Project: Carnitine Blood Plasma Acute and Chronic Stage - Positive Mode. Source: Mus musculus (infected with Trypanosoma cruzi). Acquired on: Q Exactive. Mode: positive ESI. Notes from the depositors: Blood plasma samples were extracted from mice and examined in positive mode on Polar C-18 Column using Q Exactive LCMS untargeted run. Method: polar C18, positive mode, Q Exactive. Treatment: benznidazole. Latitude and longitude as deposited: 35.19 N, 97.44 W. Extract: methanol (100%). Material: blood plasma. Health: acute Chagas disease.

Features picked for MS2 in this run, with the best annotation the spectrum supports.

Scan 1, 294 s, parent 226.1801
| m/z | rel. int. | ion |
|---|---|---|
| 55.0550 | 260 | C4H7+ (loss of C9H17NO2) |
| 57.0706 | 118 | C4H9+ (loss of C9H15NO2) |
| 67.0548 | 147 | C5H7+ (loss of C8H17NO2) |
| 69.0705 | 227 | C5H9+ (loss of C8H15NO2) |
| 79.0548 | 119 | C6H7+ (loss of C7H17NO2) |
| 81.0704 | 317 | C6H9+ (loss of C7H15NO2) |
| 83.0860 | 315 | C6H11+ (loss of C7H13NO2) |
| 93.0703 | 145 | C7H9+ (loss of C6H15NO2) |
| 95.0859 | 246 | C7H11+ (loss of C6H13NO2) |
| 97.0652 | 79 | C6H9O+ (loss of C7H15NO) |
| 97.1016 | 175 | C7H13+ (loss of C6H11NO2) |
| 100.0760 | 69 | C5H10NO+ (loss of C8H14O) |
| 107.0858 | 184 | C8H11+ (loss of C5H13NO2) |
| 121.1013 | 144 | C9H13+ (loss of C4H11NO2) |
| 124.1122 | 73 | C8H14N+ (loss of C5H10O2) |
| 163.1480 | 218 | C12H19+ (loss of CH5NO2) |
| 173.1325 | 64 |  |
| 180.1746 | 473 | C12H22N+ (loss of CH2O2) |
| 181.1586 | 90 | C12H21O+ (loss of CH3NO) |
| 198.1852 | 101 |  |
| 208.1694 | 134 |  |
| 226.1799 | 999 | C13H24NO2+ (precursor) |
Result: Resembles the [M+H-H2O]+ spectrum of FA 13:1;O2 (m/z 227.1642); the precursor differs by +HN -O. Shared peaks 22, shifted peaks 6. That gives C13H24NO2+. Suggests O replaced by NH (such as acid to amide). The formula is firmer than the structure.

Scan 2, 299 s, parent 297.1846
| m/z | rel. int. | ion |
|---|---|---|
| 55.0550 | 70 | C4H7+ |
| 57.0706 | 182 | C4H9+ |
| 67.0550 | 84 | C5H7+ |
| 69.0706 | 54 | C5H9+ |
| 79.0547 | 69 | C6H7+ |
| 81.0704 | 109 | C6H9+ |
| 91.0546 | 66 | C7H7+ |
| 95.0857 | 64 | C7H11+ |
| 105.0704 | 90 | C8H9+ (loss of C12H16O2) |
| 107.0862 | 61 | C8H11+ (loss of C12H14O2) |
| 121.1013 | 63 | C9H13+ (loss of C11H12O2) |
| 133.0648 | 390 | C9H9O+ (loss of C11H16O) |
| 145.1011 | 488 | C11H13+ (loss of C9H12O2) |
| 169.1003 | 68 |  |
| 181.1010 | 80 | C14H13+ (loss of C6H12O2) |
| 195.1171 | 245 | C15H15+ (loss of C5H10O2) |
| 209.1318 | 86 |  |
| 236.1552 | 94 |  |
| 251.1796 | 199 | C19H23+ (loss of CH2O2) |
| 279.2312 | 83 |  |
| 282.1620 | 59 | C19H22O2+• |
| 297.1852 | 999 | C20H25O2+ (precursor) |
Result: Ion formula C20H25O2+; adduct and structure open.

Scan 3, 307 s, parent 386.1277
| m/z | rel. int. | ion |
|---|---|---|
| 106.0655 | 45 | C7H8N+ |
| 108.0446 | 56 | C6H6NO+ |
| 153.0770 | 41 |  |
| 156.0113 | 41 | C6H6NO2S+ |
| 214.0834 | 41 |  |
| 229.1081 | 833 | C12H13N4O+ (loss of C6H7NO2S) |
| 230.1159 | 214 | C12H14N4O+• |
| 231.1238 | 212 | C12H15N4O+ (loss of C6H5NO2S) |
| 386.1275 | 999 | C18H20N5O3S+ (precursor) |
Result: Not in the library, but it fragments like Sulfapyrazole (Cc1cc(NS(=O)(=O)c2ccc(N)cc2)n(-c2ccccc2)n1) offset by +57.0215 = +C2H3NO. (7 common, 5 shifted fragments) Ion C18H20N5O3S+, neutral C18H19N5O3S. Treat the relationship as a lead only.
